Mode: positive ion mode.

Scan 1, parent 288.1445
135.044 : 245 = C8H7O2+; 137.060 : 632 = C8H9O2+; 163.075 : 215 = C10H11O2+; 175.076 : 971 = C11H11O2+; 179.071 : 386 = C10H11O3+; 205.087 : 160 = C12H13O3+ (CH9NO3 lost); 217.086 : 269 = C13H13O3+ (H9NO3 lost); 222.044 : 160; 223.097 : 325 = C12H15O4+ (CH7NO2 lost); 235.096 : 999 = C13H15O4+ (2 H2O + NH3 lost); 236.100 : 178; 240.055 : 199; 253.107 : 710 = C13H17O5+ (H2O + NH3 lost); 284.044 : 154
ID: Ion C13H22NO6+, likely [M+NH4]+ of C13H18O6; structure open. Confidence 0.93. RT = 2.6 min

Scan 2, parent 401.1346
86.097 : 21; 195.077 : 34; 291.077 : 22; 319.071 : 113 = C18H11N2O4+ (C2H10O3 lost); 320.074 : 30; 337.082 : 152 = C18H13N2O5+ (C2H8O2 lost); 338.086 : 38; 365.113 : 163 = C20H17N2O5+ (2 H2O lost); 366.116 : 25; 383.124 : 999 = C20H19N2O6+ (H2O lost); 384.127 : 212; 401.134 : 420 = precursor
ID: C20H21N2O7+ fits the precursor and fragments; [M+H]+ of C20H20N2O7. Structure not assigned. RT = 2.7 min

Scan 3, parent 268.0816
87.044 : 81 = C4H7O2+; 115.039 : 172 = C5H7O3+; 136.040 : 297 = C7H6NO2+; 152.034 : 249 = C7H6NO3+; 154.050 : 454 = C7H8NO3+; 177.055 : 109 = C10H9O3+ (C2H5NO3 lost); 179.107 : 86; 180.029 : 141 = C8H6NO4+ (C4H8O2 lost); 197.118 : 119; 232.061 : 647 = C12H10NO4+ (2 H2O lost); 233.064 : 133; 250.071 : 999 = C12H12NO5+ (H2O lost); 251.073 : 139; 252.102 : 280
ID: Ion C12H14NO6+, likely [M+H]+ of C12H13NO6; structure open. Class: Benzene and substituted derivatives. Confidence 0.98. RT = 2.6 min

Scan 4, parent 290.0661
100.076 : 50; 146.060 : 88 = C9H8NO+; 153.042 : 79 = C7H7NO3+•; 169.086 : 76; 197.129 : 39; 209.117 : 39; 213.042 : 48 = C12H7NO3+•; 244.060 : 86 = C13H10NO4+ (CH2O2 lost); 245.055 : 37; 263.066 : 90; 271.107 : 37; 272.056 : 336 = C14H10NO5+ (H2O lost); 273.059 : 57; 290.066 : 999 = precursor
ID: Composition C14H12NO6+; not identified further. Confidence 0.93. RT = 2.6 min.
Structure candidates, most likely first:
  Narciclasine, O=C1NC2C(=CC(O)C(O)C2O)c2cc3c(c(O)c21)OCO3 as [M+H-H2O]+ 0.07
  Cc1c(O)c2c(c3c1OC(C)(O)C3=O)C(=O)C=C(N)C2=O as [M+H]+ 0.04
  something else 0.89

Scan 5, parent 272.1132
84.960 : 59; 177.055 : 213 = C10H9O3+ (C2H9NO3 lost); 191.071 : 324 = C11H11O3+ (CH7NO3 lost); 192.074 : 46; 209.081 : 999 = C11H13O4+ (CH5NO2 lost); 210.084 : 122; 219.065 : 449 = C12H11O4+ (2 H2O + NH3 lost); 220.069 : 64; 220.906 : 30; 237.076 : 374 = C12H13O5+ (H2O + NH3 lost); 238.079 : 54; 248.901 : 40; 254.117 : 485; 255.123 : 81
ID: Ion C12H18NO6+, likely [M+NH4]+ of C12H14O6; structure open. Confidence 0.96. RT = 2.7 min
